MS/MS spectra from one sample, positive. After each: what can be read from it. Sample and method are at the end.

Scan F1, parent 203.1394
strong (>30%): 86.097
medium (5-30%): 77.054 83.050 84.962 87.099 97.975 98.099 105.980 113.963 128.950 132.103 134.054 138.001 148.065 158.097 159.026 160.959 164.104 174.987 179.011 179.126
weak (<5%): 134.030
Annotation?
Ion formula C9H19N2O3+; adduct and structure open. RT 1.1 min.
Fragment ions: 86.097 C5H12N+ (loss of C4H7NO3); 132.103 C6H14NO2+ (loss of C3H5NO)
Chance of each structure for C9H18N2O3 [M+H]+: Ala-Ile, CCC(C)C(NC(=O)C(C)N)C(=O)O: 0.13; Ala-Leu, CC(C)CC(NC(=O)C(C)N)C(=O)O: 0.08; Leu-ala, CC(C)CC(N)C(=O)NC(C)C(=O)O: 0.05; something else: 0.74

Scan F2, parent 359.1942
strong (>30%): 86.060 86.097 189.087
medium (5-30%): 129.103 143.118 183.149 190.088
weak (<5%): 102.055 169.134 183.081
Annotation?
Ion C15H27N4O6+, likely [M+H]+ of C15H26N4O6; structure open. RT 1.3 min.
Fragment ions: 86.060 C4H8NO+; 86.097 C5H12N+; 129.103 C6H13N2O+; 143.118 C7H15N2O+; 169.134 C9H17N2O+ (loss of C6H10N2O5); 183.149 C10H19N2O+ (loss of C5H8N2O5); 189.087 C7H13N2O4+ (loss of C8H14N2O2)
Chance of each structure for C15H26N4O6 [M+H]+: CC(C)CC(NC(=O)CN)C(=O)N1CC(O)CC1C(=O)NCC(=O)O (in silico): 0.10; CCC(C)C(NC(=O)CN)C(=O)N1CC(O)CC1C(=O)NCC(=O)O (in silico): 0.04; something else: 0.86

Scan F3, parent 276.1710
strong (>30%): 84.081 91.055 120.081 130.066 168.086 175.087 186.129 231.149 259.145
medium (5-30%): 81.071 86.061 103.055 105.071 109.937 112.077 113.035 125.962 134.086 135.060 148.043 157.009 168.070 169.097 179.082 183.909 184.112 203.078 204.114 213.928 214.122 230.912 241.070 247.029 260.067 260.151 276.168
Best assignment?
Ion C15H22N3O2+, likely [M+H]+ of C15H21N3O2; structure open. RT 1.5 min.
Fragment ions: 84.081 C5H10N+ (loss of C10H12N2O2); 86.061 C4H8NO+ (loss of C11H14N2O); 91.055 C7H7+ (loss of C8H15N3O2); 103.055 C8H7+ (loss of C7H15N3O2); 105.071 C8H9+ (loss of C7H13N3O2); 113.035 C4H5N2O2+ (loss of C11H17N); 120.081 C8H10N+ (loss of C7H12N2O2); 169.097 C8H13N2O2+ (loss of C7H9N); 175.087 C10H11N2O+ (loss of C5H11NO); 179.082 C9H11N2O2+ (loss of C6H11N); 184.112 C13H14N+ (loss of C2H8N2O2); 186.129 C13H16N+ (loss of C2H6N2O2); 204.114 C11H14N3O+ (loss of C4H8O); 214.122 C14H16NO+ (loss of CH6N2O); 231.149 C14H19N2O+ (loss of CH3NO); 259.145 C15H19N2O2+ (loss of NH3); 260.151 C15H20N2O2+•
Chance of each structure: 3-(4-aminobutyl)-6-benzylpiperazine-2,5-dione, NCCCCC1NC(=O)C(Cc2ccccc2)NC1=O as [M+H]+: 0.36; phenylalanyllysine, NCCCCC(NC(=O)C(N)Cc1ccccc1)C(=O)O as [M+H-H2O]+: 0.06; Cc1ccc(C(N)C(=O)N2CCCCC2C(N)=O)cc1 as [M+H]+: 0.03; something else: 0.55

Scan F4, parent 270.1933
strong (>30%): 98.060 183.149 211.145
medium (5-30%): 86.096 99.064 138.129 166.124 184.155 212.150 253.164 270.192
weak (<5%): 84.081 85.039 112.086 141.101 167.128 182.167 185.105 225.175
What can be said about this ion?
Ion C12H24N5O2+, likely [M+H]+ of C12H23N5O2; structure open. Class: Carboxylic acids and derivatives. RT 1.8 min.
Fragment ions: 86.096 C5H12N+ (loss of C7H12N4O2); 98.060 C5H8NO+ (loss of C7H16N4O); 166.124 C10H16NO+ (loss of C2H8N4O); 183.149 C10H19N2O+ (loss of C2H5N3O); 211.145 C11H19N2O2+ (loss of CH5N3); 270.192 precursor
Chance of each structure for C12H23N5O2 [M+H]+: cyclo(L-Leu-Arg), CC(C)CC1NC(=O)C(CCCNC(=N)N)NC1=O: 0.44; CCC(C)C1NC(=O)C(CCCNC(=N)N)NC1=O (in silico): 0.07; something else: 0.49

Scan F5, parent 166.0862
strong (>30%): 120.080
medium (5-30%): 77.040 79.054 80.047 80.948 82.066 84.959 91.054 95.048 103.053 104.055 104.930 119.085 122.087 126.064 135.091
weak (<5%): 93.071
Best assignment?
Ion C9H12NO2+, likely [M+H]+ of C9H11NO2; structure open. RT 1.9 min.
Fragment ions: 79.054 C6H7+ (loss of C3H5NO2); 82.066 C5H8N+ (loss of C4H4O2); 91.054 C7H7+ (loss of C2H5NO2); 120.080 C8H10N+ (loss of CH2O2)
Chance of each structure for C9H11NO2 [M+H]+: Phenylalanine, NC(Cc1ccccc1)C(=O)O: 0.23; something else: 0.77

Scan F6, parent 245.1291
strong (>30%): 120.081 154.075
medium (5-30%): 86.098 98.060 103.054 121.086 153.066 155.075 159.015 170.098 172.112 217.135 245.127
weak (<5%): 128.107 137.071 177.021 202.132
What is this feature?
Ion formula C14H17N2O2+; adduct and structure open. Class: Carboxylic acids and derivatives. RT 2.7 min.
Fragment ions: 98.060 C5H8NO+ (loss of C9H9NO); 103.054 C8H7+ (loss of C6H10N2O2); 120.081 C8H10N+ (loss of C6H7NO2); 153.066 C7H9N2O2+ (loss of C7H8); 154.075 C7H10N2O2+•; 170.098 C12H12N+ (loss of C2H5NO2); 172.112 C12H14N+ (loss of C2H3NO2); 245.127 precursor

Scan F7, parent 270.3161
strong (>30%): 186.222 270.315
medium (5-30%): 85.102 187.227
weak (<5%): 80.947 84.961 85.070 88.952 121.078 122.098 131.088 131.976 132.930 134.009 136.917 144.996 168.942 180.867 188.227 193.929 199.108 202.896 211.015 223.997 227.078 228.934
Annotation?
Ion formula C18H40N+; adduct and structure open. Class: Organonitrogen compounds. RT 5.2 min.
Fragment ions: 85.102 C6H13+ (loss of C12H27N); 186.222 C12H28N+ (loss of C6H12); 270.315 precursor

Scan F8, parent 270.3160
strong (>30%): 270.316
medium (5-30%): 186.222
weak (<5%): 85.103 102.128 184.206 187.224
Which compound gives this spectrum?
Ion formula C18H40N+; adduct and structure open. Class: Organonitrogen compounds. RT 5.4 min.
Fragment ions: 102.128 C6H16N+ (loss of C12H24); 184.206 C12H26N+ (loss of C6H14); 186.222 C12H28N+ (loss of C6H12); 270.316 precursor

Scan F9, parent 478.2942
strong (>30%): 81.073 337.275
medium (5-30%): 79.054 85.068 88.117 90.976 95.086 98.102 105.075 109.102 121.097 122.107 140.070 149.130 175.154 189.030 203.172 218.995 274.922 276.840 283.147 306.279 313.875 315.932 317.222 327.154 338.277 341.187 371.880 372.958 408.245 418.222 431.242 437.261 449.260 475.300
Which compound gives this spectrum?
Fragments are those of a lysophosphatidylethanolamine. Mass fits LPE 18:2, C23H44NO7P, as [M+H]+. RT 5.9 min.
Fragment ions: 79.054 C6H7+; 95.086 C7H11+; 109.102 C8H13+; 140.070 C7H10NO2+; 306.279 C20H36NO+ (loss of C3H9O6P); 337.275 C21H37O3+ (loss of C2H8NO4P); 431.242 C21H38NO6P+•

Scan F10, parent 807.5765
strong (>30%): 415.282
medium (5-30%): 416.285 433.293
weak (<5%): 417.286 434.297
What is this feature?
Ion formula C48H80NaO8+; adduct and structure open. Class: Steroids and steroid derivatives. RT 5.9 min.
Fragment ions: 415.282 C24H40NaO4+

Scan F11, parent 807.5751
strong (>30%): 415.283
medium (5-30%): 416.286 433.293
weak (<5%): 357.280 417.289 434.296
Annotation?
Ion formula C48H80NaO8+; adduct and structure open. Class: Steroids and steroid derivatives. RT 5.9 min.

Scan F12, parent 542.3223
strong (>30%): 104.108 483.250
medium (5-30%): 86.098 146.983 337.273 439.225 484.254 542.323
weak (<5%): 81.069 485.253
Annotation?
Ion formula C26H50NNaO7P+; adduct and structure open. RT 6.0 min.
Fragment ions: 104.108 C5H14NO+; 483.250 C23H41NaO7P+ (loss of C3H9N); 542.323 precursor

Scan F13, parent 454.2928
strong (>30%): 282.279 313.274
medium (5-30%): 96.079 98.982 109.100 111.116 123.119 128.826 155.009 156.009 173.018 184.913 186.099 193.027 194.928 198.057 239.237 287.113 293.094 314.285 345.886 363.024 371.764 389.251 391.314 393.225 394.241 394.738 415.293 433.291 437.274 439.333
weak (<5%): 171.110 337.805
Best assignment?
Level 3: LPE 16:0 | C21H44NO7P | [M+H]+. The spectrum gives chain length, not branching or attachment site. RT 6.2 min.
Fragment ions: 109.100 C8H13+; 111.116 C8H15+; 239.237 C16H31O+; 282.279 C18H36NO+ (loss of C3H9O6P); 313.274 C19H37O3+ (loss of C2H8NO4P)

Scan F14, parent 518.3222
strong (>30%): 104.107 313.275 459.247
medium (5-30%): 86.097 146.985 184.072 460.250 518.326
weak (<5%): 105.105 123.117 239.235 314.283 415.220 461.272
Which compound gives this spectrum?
C24H50NO7P, [M+Na]+: LPC 16:0 or an isomer (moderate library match). RT 6.2 min.
Fragment ions: 86.097 C5H12N+; 104.107 C5H14NO+; 146.985 C4H4O4P+; 313.275 C19H37O3+; 415.220 C19H37NaO6P+ (loss of C5H13NO); 459.247 C21H41NaO7P+ (loss of C3H9N); 518.326 precursor

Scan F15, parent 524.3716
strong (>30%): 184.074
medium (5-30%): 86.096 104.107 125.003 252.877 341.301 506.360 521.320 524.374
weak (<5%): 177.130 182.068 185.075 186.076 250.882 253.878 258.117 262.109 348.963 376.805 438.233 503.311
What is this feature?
Fragments are those of a lysophosphatidylcholine. Mass fits LPC 18:0, C26H54NO7P, as [M+H]+. RT 6.6 min.
Fragment ions: 86.096 C5H12N+; 104.107 C5H14NO+; 184.074 C5H15NO4P+; 506.360 C26H53NO6P+ (loss of H2O); 524.374 precursor

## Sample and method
Organism or sample type: Lactobacillus gasseri
Instrument: maXis
Method: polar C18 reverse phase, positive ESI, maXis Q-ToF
Strain: Lactobacillus gasseri EX336960VC03
Time: 72 h anaerobic incubation
Extract: methanol
Medium: fecal culture medium with bile salts
Material: bacterial culture
Project: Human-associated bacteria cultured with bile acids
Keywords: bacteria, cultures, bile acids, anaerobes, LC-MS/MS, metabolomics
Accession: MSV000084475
